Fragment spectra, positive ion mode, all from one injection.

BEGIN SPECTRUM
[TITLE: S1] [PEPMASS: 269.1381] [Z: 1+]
251.1268	3
237.1121	41 C13H17O4+ (loss of CH4O)
219.1014	3
213.1120	6 C11H17O4+ (loss of C3H4O)
209.1172	100 C12H17O3+ (loss of C2H4O2)
191.1067	8 C12H15O2+ (loss of C2H6O3)
181.1221	5 C11H17O2+ (loss of C3H4O3)
181.0859	4 C10H13O3+ (loss of C4H8O2)
181.0496	5 C9H9O4+ (loss of C5H12O)
163.1117	3
153.0547	14 C8H9O3+ (loss of C6H12O2)
125.0600	3
125.0235	2
115.0393	6 C5H7O3+ (loss of C9H14O2)
111.0444	9 C6H7O2+ (loss of C8H14O3)
END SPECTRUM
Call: Composition C14H21O5+; not identified further. Elutes at 10.1 min.

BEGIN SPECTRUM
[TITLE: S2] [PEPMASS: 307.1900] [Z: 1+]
307.1909	30 C18H27O4+ precursor
275.1642	100 C17H23O3+ (loss of CH4O)
247.1694	19 C16H23O2+ (loss of C2H4O2)
229.1589	2
219.1744	7 C15H23O+ (loss of C3H4O3)
145.1013	3
END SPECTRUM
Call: Composition C18H27O4+; not identified further. Elutes at 10.1 min.

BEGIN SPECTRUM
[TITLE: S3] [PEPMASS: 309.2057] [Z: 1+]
309.2075	53 C18H29O4+ precursor
291.1956	48 C18H27O3+ (loss of H2O)
277.1805	6 C17H25O3+ (loss of CH4O)
273.1848	4
253.1436	81 C14H21O4+ (loss of C4H8)
249.1284	4
235.1328	31 C14H19O3+ (loss of C4H10O)
231.1382	8 C15H19O2+ (loss of C3H10O2)
225.1117	16
221.1172	100 C13H17O3+ (loss of C5H12O)
217.1227	8
207.1377	8 C13H19O2+ (loss of C5H10O2)
203.1067	11
199.1485	5 C15H19+ (loss of C3H10O4)
193.1225	24 C12H17O2+ (loss of C6H12O2)
189.1277	4
179.1069	13 C11H15O2+ (loss of C7H14O2)
175.1119	19 C12H15O+ (loss of C6H14O3)
171.1171	4
169.0866	5 C9H13O3+ (loss of C9H16O)
165.0549	20 C9H9O3+ (loss of C9H20O)
161.0962	18 C11H13O+ (loss of C7H16O3)
159.1172	4
157.1013	7 C12H13+ (loss of C6H16O4)
149.0958	4
147.1170	8 C11H15+ (loss of C7H14O4)
137.0598	14 C8H9O2+ (loss of C10H20O2)
133.1014	20 C10H13+ (loss of C8H16O4)
121.1014	7 C9H13+ (loss of C9H16O4)
119.0859	9 C9H11+ (loss of C9H18O4)
115.0393	19 C5H7O3+ (loss of C13H22O)
109.1016	4
109.0649	4 C7H9O+
105.0703	4
95.0860	4 C7H11+
85.0280	5 C4H5O2+
END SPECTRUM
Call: Composition C18H29O4+; not identified further. Elutes at 10.1 min.

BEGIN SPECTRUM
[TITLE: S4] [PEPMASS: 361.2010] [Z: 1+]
361.2014	54 C21H29O5+ precursor
343.1900	18
329.1754	100 C20H25O4+ (loss of CH4O)
329.1379	34
311.1640	14 C20H23O3+ (loss of CH6O2)
301.1805	52 C19H25O3+ (loss of C2H4O2)
301.1438	16 C18H21O4+ (loss of C3H8O)
297.1492	29 C19H21O3+ (loss of C2H8O2)
287.1643	18 C18H23O3+ (loss of C3H6O2)
287.1286	14 C17H19O4+ (loss of C4H10O)
283.1698	27 C19H23O2+ (loss of C2H6O3)
269.1539	45 C18H21O2+ (loss of C3H8O3)
269.1184	14
255.1745	15 C18H23O+ (loss of C3H6O4)
255.1374	19
251.1431	19 C18H19O+ (loss of C3H10O4)
241.1585	24 C17H21O+ (loss of C4H8O4)
241.1225	20 C16H17O2+ (loss of C5H12O3)
227.1433	18 C16H19O+ (loss of C5H10O4)
227.1068	16 C15H15O2+ (loss of C6H14O3)
223.1481	24 C17H19+ (loss of C4H10O5)
209.1334	19 C16H17+ (loss of C5H12O5)
199.1484	15 C15H19+ (loss of C6H10O5)
195.1161	17
187.1121	14 C13H15O+ (loss of C8H14O4)
185.1331	17 C14H17+ (loss of C7H12O5)
171.1164	17 C13H15+ (loss of C8H14O5)
159.1173	15 C12H15+
157.1012	22 C12H13+
145.1010	15 C11H13+
133.1010	19 C10H13+
121.1018	15 C9H13+
119.0856	22 C9H11+
107.0860	16 C8H11+
95.0862	14 C7H11+
93.0704	18 C7H9+
END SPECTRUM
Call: Composition C21H29O5+; not identified further. Elutes at 10.1 min.

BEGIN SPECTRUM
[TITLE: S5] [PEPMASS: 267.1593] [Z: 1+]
267.1601	33 C15H23O4+ precursor
239.1638	18
235.1339	7 C14H19O3+ (loss of CH4O)
221.1352	7
211.1686	13
207.1385	17 C13H19O2+ (loss of C2H4O2)
207.1175	13
193.1224	48 C12H17O2+ (loss of C3H6O2)
189.1279	10 C13H17O+ (loss of C2H6O3)
183.1019	15 C10H15O3+ (loss of C5H8O)
179.1432	100 C12H19O+ (loss of C3H4O3)
169.0862	23 C9H13O3+ (loss of C6H10O)
165.1277	20 C11H17O+ (loss of C4H6O3)
161.1326	16 C12H17+ (loss of C3H6O4)
155.1069	21 C9H15O2+ (loss of C6H8O2)
151.1483	25 C11H19+ (loss of C4H4O4)
151.0754	19 C9H11O2+ (loss of C6H12O2)
147.1170	10 C11H15+ (loss of C4H8O4)
141.0911	26 C8H13O2+ (loss of C7H10O2)
137.1326	15 C10H17+ (loss of C5H6O4)
137.0963	16 C9H13O+ (loss of C6H10O3)
135.1169	8 C10H15+ (loss of C5H8O4)
133.1016	9 C10H13+ (loss of C5H10O4)
123.1171	48 C9H15+ (loss of C6H8O4)
123.0808	44 C8H11O+ (loss of C7H12O3)
121.1015	14 C9H13+ (loss of C6H10O4)
119.0857	8 C9H11+ (loss of C6H12O4)
109.1016	13 C8H13+ (loss of C7H10O4)
109.0652	26 C7H9O+ (loss of C8H14O3)
107.0858	10 C8H11+ (loss of C7H12O4)
105.0703	9 C8H9+ (loss of C7H14O4)
97.0654	14 C6H9O+ (loss of C9H14O3)
95.0861	33 C7H11+ (loss of C8H12O4)
85.0654	7 C5H9O+ (loss of C10H14O3)
83.0861	9 C6H11+ (loss of C9H12O4)
81.0706	17 C6H9+ (loss of C9H14O4)
END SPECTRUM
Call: Composition C15H23O4+; not identified further. Elutes at 10.1 min.

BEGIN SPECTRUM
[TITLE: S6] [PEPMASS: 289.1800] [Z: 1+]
289.1798	100 C18H25O3+ precursor
271.2059	11
271.1695	35 C18H23O2+ (loss of H2O)
257.1534	29 C17H21O2+ (loss of CH4O)
257.1167	17
243.1748	16 C17H23O+ (loss of CH2O2)
229.1586	40 C16H21O+ (loss of C2H4O2)
229.1226	35 C15H17O2+ (loss of C3H8O)
215.1429	19 C15H19O+ (loss of C3H6O2)
215.1065	22 C14H15O2+ (loss of C4H10O)
211.1478	15
211.1122	13 C15H15O+ (loss of C3H10O2)
201.1639	10 C15H21+ (loss of C3H4O3)
201.1279	15 C14H17O+ (loss of C4H8O2)
201.0908	13 C13H13O2+ (loss of C5H12O)
187.1475	13
187.1117	18 C13H15O+ (loss of C5H10O2)
185.1326	11 C14H17+ (loss of C4H8O3)
175.1121	12 C12H15O+ (loss of C6H10O2)
173.1327	17 C13H17+ (loss of C5H8O3)
173.0958	18 C12H13O+ (loss of C6H12O2)
171.1166	15 C13H15+ (loss of C5H10O3)
159.1168	18 C12H15+ (loss of C6H10O3)
159.0807	12 C11H11O+ (loss of C7H14O2)
157.1013	13 C12H13+ (loss of C6H12O3)
149.0598	15 C9H9O2+ (loss of C9H16O)
147.1164	12 C11H15+ (loss of C7H10O3)
145.1014	23 C11H13+ (loss of C7H12O3)
135.0804	12 C9H11O+ (loss of C9H14O2)
133.1013	13 C10H13+ (loss of C8H12O3)
131.0859	11 C10H11+ (loss of C8H14O3)
121.1015	13 C9H13+ (loss of C9H12O3)
119.0860	14 C9H11+ (loss of C9H14O3)
109.0651	12 C7H9O+ (loss of C11H16O2)
107.0860	13 C8H11+ (loss of C10H14O3)
95.0860	11 C7H11+ (loss of C11H14O3)
END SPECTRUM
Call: Composition C18H25O3+; not identified further. Elutes at 10.1 min.

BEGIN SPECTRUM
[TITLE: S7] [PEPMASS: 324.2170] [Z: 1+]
292.1629	15
279.1956	100 C17H27O3+ (loss of CH3NO)
275.1645	3
264.1678	13
247.1688	2
219.1738	2
133.1013	2
129.0913	4
119.0856	2
END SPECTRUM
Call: Composition C18H30NO4+; not identified further. Elutes at 10.2 min.

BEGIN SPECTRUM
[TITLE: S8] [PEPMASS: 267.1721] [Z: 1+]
267.1728	9 C12H28O4P+ precursor
249.1842	8
235.1328	8
231.1746	4
231.1379	7
225.1268	4
221.1902	5
211.1112	3
207.1384	9
207.1174	7
197.1322	3
193.1227	22
193.1022	4
189.1637	4
189.0911	3
179.1437	4 C12H19O+ (loss of H9O3P)
175.0753	5
165.0911	4
161.0965	4
151.0757	3
147.1171	6 C11H15+ (loss of CH13O4P)
145.1011	4
135.1171	4 C10H15+ (loss of C2H13O4P)
133.1015	5 C10H13+ (loss of C2H15O4P)
129.0547	7
123.1169	4 C9H15+ (loss of C3H13O4P)
121.1014	4 C9H13+ (loss of C3H15O4P)
119.0859	5 C9H11+ (loss of C3H17O4P)
109.1015	6 C8H13+ (loss of C4H15O4P)
107.0861	4
105.0702	4 C8H9+ (loss of C4H19O4P)
101.0602	5
98.9847	100 H4O4P+ (loss of C12H24)
95.0861	10 C7H11+ (loss of C5H17O4P)
93.0704	5 C7H9+ (loss of C5H19O4P)
81.0704	7 C6H9+ (loss of C6H19O4P)
END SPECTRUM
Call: Ion C12H28O4P+, likely [M+H]+ of C12H27O4P; structure open. Class: Organic phosphoric acids and derivatives. Elutes at 10.2 min.
Structure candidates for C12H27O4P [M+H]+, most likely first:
- Tributyl phosphate, CCCCOP(=O)(OCCCC)OCCCC (0.30)
- Triisobutyl phosphate, CC(C)COP(=O)(OCC(C)C)OCC(C)C (0.04)
- tritert-butyl phosphate, CC(C)(C)OP(=O)(OC(C)(C)C)OC(C)(C)C (0.03)
- something else (0.63)

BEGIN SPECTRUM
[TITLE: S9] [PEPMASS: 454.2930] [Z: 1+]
405.1870	17
373.2008	11
345.1687	11
313.2740	100 C19H37O3+ (loss of C2H8NO4P)
282.2795	11 C18H36NO+ (loss of C3H9O6P)
281.1536	10
263.1045	44
249.0893	28 C10H18O5P+
225.1280	11 C16H17O+
197.1336	9 C15H17+
187.1120	11 C13H15O+
183.1178	9 C14H15+
173.1328	9 C13H17+
171.1168	10 C13H15+
163.0760	9 C10H11O2+
159.1173	10 C12H15+
157.1013	10 C12H13+
155.0108	9 C3H8O5P+
149.0965	9 C10H13O+
147.1170	10 C11H15+
143.0705	15 C7H11O3+
139.0756	9 C8H11O2+
133.1013	9 C10H13+
123.1171	10 C9H15+
123.0810	16 C8H11O+
121.1015	10 C9H13+
119.0859	10 C9H11+
111.0810	18 C7H11O+
109.1017	12 C8H13+
107.0860	12 C8H11+
97.0654	12 C6H9O+
95.0860	15 C7H11+
93.0705	11 C7H9+
85.0653	9 C5H9O+
83.0862	11 C6H11+
81.0705	11 C6H9+
END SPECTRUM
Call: Fragments are those of a lysophosphatidylethanolamine. Mass fits LPE 16:0, C21H44NO7P, as [M+H]+. Elutes at 10.2 min.

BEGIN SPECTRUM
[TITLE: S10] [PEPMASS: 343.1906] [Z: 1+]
343.1903	100 C21H27O4+ precursor
325.2169	23
325.1798	33 C21H25O3+ (loss of H2O)
311.1649	57 C20H23O3+ (loss of CH4O)
311.1273	25
297.1853	23 C20H25O2+ (loss of CH2O2)
293.1541	21 C20H21O2+ (loss of CH6O2)
283.1698	65 C19H23O2+ (loss of C2H4O2)
283.1334	39 C18H19O3+ (loss of C3H8O)
269.1545	38 C18H21O2+ (loss of C3H6O2)
265.1594	53 C19H21O+ (loss of C2H6O3)
252.0735	45
251.1440	33 C18H19O+ (loss of C3H8O3)
241.1220	24
240.2327	49
237.1645	37 C18H21+ (loss of C3H6O4)
237.1268	21
224.0797	26
223.1479	41
223.1125	23 C16H15O+ (loss of C5H12O3)
209.1328	25 C16H17+ (loss of C5H10O4)
197.1333	23 C15H17+ (loss of C6H10O4)
195.1172	21 C15H15+ (loss of C6H12O4)
187.1121	22 C13H15O+ (loss of C8H12O3)
183.1167	24 C14H15+ (loss of C7H12O4)
173.0965	21 C12H13O+ (loss of C9H14O3)
171.1171	23 C13H15+ (loss of C8H12O4)
169.1010	25 C13H13+ (loss of C8H14O4)
157.1015	20 C12H13+ (loss of C9H14O4)
145.1014	24 C11H13+ (loss of C10H14O4)
133.1015	23 C10H13+
121.1015	20 C9H13+
109.1016	23 C8H13+
107.0859	24 C8H11+
95.0861	35 C7H11+
81.0706	25 C6H9+
END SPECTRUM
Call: Composition C21H27O4+; not identified further. Elutes at 10.2 min.

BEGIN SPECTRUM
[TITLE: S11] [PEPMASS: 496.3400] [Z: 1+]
496.3400	19 C24H51NO7P+ precursor
478.3299	9 C24H49NO6P+ (loss of H2O)
313.2737	3
184.0735	100 C5H15NO4P+
125.0001	8 C2H6O4P+
104.1075	80 C5H14NO+
86.0971	19 C5H12N+
END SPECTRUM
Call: [M+H]+ of LPC 16:0, C24H50NO7P (rule-based lipid annotation). Elutes at 10.3 min.

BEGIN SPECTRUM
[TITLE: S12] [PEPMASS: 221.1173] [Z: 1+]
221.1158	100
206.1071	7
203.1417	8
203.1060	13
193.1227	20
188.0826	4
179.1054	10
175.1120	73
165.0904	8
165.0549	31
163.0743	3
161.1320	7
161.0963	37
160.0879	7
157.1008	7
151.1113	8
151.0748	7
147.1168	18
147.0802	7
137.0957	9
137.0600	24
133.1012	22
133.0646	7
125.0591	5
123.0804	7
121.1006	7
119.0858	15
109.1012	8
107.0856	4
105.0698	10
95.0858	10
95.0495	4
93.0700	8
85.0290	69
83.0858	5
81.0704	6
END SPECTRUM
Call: No annotation. Elutes at 10.3 min.

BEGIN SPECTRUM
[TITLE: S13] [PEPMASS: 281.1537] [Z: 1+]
281.1535	56 C19H21O2+ precursor
263.2009	2
263.1432	83 C19H19O+ (loss of H2O)
249.1848	5
249.1494	6
248.1194	4
245.1542	3
239.1434	2
235.1486	5 C18H19+ (loss of CH2O2)
235.1121	6 C17H15O+ (loss of C2H6O)
221.1542	2
221.1326	5 C17H17+ (loss of C2H4O2)
207.1385	3
203.1798	3
193.1014	2
175.0755	100 C11H11O2+ (loss of C8H10)
165.0911	3
161.1326	3
157.1013	2
149.1328	2
147.1164	3
145.1011	2
137.0961	3
133.1013	3
123.1171	2
121.1014	4 C9H13+ (loss of C10H8O2)
119.0858	6 C9H11+ (loss of C10H10O2)
109.1015	4
107.0860	3
105.0701	3
105.0341	4 C7H5O+ (loss of C12H16O)
95.0862	5 C7H11+ (loss of C12H10O2)
93.0703	3
91.0549	5 C7H7+ (loss of C12H14O2)
85.0653	3
81.0705	3
END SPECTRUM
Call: Composition C19H21O2+; not identified further. Elutes at 10.3 min.

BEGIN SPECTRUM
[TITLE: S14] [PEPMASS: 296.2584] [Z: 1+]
296.2594	24 C18H34NO2+ precursor
279.2320	100 C18H31O2+ (loss of NH3)
264.1105	9
261.2209	36
251.2377	9 C17H31O+ (loss of CH3NO)
243.2109	20 C18H27+ (loss of 2 H2O + NH3)
233.2267	26 C17H29+ (loss of CH5NO2)
219.2095	10
177.1277	7
163.1127	9
159.1170	10 C12H15+ (loss of C6H19NO2)
153.1274	54 C10H17O+ (loss of C8H17NO)
149.1328	18 C11H17+ (loss of C7H17NO2)
149.0961	13 C10H13O+ (loss of C8H21NO)
147.1177	10 C11H15+ (loss of C7H19NO2)
145.1012	8 C11H13+ (loss of C7H21NO2)
141.1279	8 C9H17O+ (loss of C9H17NO)
137.1327	8 C10H17+ (loss of C8H17NO2)
135.1170	36 C10H15+ (loss of C8H19NO2)
135.0808	11 C9H11O+ (loss of C9H23NO)
133.1017	14 C10H13+ (loss of C8H21NO2)
131.0860	11 C10H11+ (loss of C8H23NO2)
123.1173	20 C9H15+ (loss of C9H19NO2)
121.1016	39 C9H13+ (loss of C9H21NO2)
119.0859	13 C9H11+ (loss of C9H23NO2)
109.1016	32 C8H13+ (loss of C10H21NO2)
107.0860	46 C8H11+ (loss of C10H23NO2)
105.0703	8 C8H9+ (loss of C10H25NO2)
97.1018	15 C7H13+ (loss of C11H21NO2)
97.0652	9 C6H9O+ (loss of C12H25NO)
95.0861	59 C7H11+
93.0706	26 C7H9+
83.0863	29 C6H11+
83.0500	8 C5H7O+
81.0705	47 C6H9+
79.0550	19 C6H7+
END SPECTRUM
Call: Composition C18H34NO2+; not identified further. Elutes at 10.3 min.

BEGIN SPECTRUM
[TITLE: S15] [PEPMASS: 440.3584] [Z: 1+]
423.3316	17 C22H47O7+ (loss of NH3)
397.2718	4
391.2131	3
331.1908	2
313.1798	2
299.2952	2
283.1748	12
273.2428	3
239.1475	3
229.2170	6 C14H29O2+
221.1358	3
195.1219	3
183.1177	2
177.1124	14 C8H17O4+
171.1173	2
167.0704	2
133.0861	47 C6H13O3+
117.0913	3
109.1016	3
107.0708	2
99.1174	3
98.9849	2
95.0861	2
89.0603	100 C4H9O2+
85.1018	23 C6H13+
83.0862	3
81.0705	2
75.0446	4 C3H7O2+
END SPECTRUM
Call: Ion C22H50NO7+, likely [M+NH4]+ of C22H46O7; structure open. Class: Organooxygen compounds. Elutes at 10.3 min.
Structure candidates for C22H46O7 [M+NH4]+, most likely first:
- CCCCCCCCCCOCCOCCOCCOCCOCCOCCO (0.44)
- CC(C)CCCCCCCOCCOCCOCCOCCOCCOCCO (0.05)
- something else (0.51)

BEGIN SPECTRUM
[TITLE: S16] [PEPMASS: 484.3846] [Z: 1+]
484.3809	12 C24H54NO8+ precursor
467.3526	14
467.2403	6
327.2016	6 C14H31O8+ (loss of C10H23N)
325.1803	5
320.2585	6
283.1735	6
273.2434	6
229.2162	5 C14H29O2+
211.1128	5
199.1119	5 C14H15O+
197.1335	5 C15H17+
177.1126	13 C8H17O4+
171.1178	5 C13H15+
157.1015	5 C12H13+
149.0965	7 C10H13O+
145.1014	5 C11H13+
143.0856	6 C11H11+
135.1172	5 C10H15+
135.0805	8 C9H11O+
133.0861	52 C6H13O3+
123.1170	5 C9H15+
121.1014	8 C9H13+
119.0862	6 C9H11+
117.0913	8 C6H13O2+
109.1015	7 C8H13+
109.0654	5 C7H9O+
107.0861	9 C8H11+
105.0706	8 C8H9+
97.1017	6 C7H13+
95.0862	10 C7H11+
93.0703	5 C7H9+
89.0603	100 C4H9O2+
85.1019	23 C6H13+
83.0861	6 C6H11+
81.0704	6 C6H9+
END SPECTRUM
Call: Ion C24H54NO8+, likely [M+NH4]+ of C24H50O8; structure open. Class: Organooxygen compounds. Elutes at 10.3 min.
Structure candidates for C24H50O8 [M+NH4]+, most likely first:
- CCCCCCCCCCOCCOCCOCCOCCOCCOCCOCCO (0.50)
- something else (0.50)

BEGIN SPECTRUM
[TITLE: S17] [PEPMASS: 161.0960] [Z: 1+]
161.0961	100 C11H13O+ precursor
146.0727	10 C10H10O+•
145.0649	1 C10H9O+ (loss of CH4)
143.0857	1 C11H11+ (loss of H2O)
133.1013	26 C10H13+ (loss of CO)
133.0650	4
131.0857	5 C10H11+ (loss of CH2O)
131.0495	1 C9H7O+ (loss of C2H6)
128.0622	2
121.0650	4 C8H9O+ (loss of C3H4)
119.0857	1 C9H11+ (loss of C2H2O)
118.0780	1
117.0702	2 C9H9+ (loss of C2H4O)
115.0546	1 C9H7+ (loss of C2H6O)
107.0496	1 C7H7O+ (loss of C4H6)
105.0703	28 C8H9+ (loss of C3H4O)
103.0546	1 C8H7+ (loss of C3H6O)
95.0497	1 C6H7O+ (loss of C5H6)
93.0704	2 C7H9+ (loss of C4H4O)
91.0548	6 C7H7+ (loss of C4H6O)
79.0549	1 C6H7+ (loss of C5H6O)
END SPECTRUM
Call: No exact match. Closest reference: 4-Phenyl-3-buten-2-one, CC(=O)C=Cc1ccccc1 ([M+H]+ 147.0804), shifted by +14.0157 (+CH2). So [M+H]+ of C11H12O. Probably one more CH2 (methylated form or homolog); the site is not known. The formula is firmer than the structure. May be an in-source fragment of S12. Elutes at 10.3 min.

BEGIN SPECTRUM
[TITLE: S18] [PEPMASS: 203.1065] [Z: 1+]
203.1067	47 C13H15O2+ precursor
175.1117	19 C12H15O+ (loss of CO)
161.0961	100 C11H13O+ (loss of C2H2O)
160.0883	2
147.0804	2
146.0726	2
133.1013	4 C10H13+ (loss of C3H2O2)
105.0702	4 C8H9+ (loss of C5H6O2)
END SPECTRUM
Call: Composition C13H15O2+; not identified further. Elutes at 10.3 min.

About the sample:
Source given for the study: environmental samples
MS platform: Q Exactive
Preparation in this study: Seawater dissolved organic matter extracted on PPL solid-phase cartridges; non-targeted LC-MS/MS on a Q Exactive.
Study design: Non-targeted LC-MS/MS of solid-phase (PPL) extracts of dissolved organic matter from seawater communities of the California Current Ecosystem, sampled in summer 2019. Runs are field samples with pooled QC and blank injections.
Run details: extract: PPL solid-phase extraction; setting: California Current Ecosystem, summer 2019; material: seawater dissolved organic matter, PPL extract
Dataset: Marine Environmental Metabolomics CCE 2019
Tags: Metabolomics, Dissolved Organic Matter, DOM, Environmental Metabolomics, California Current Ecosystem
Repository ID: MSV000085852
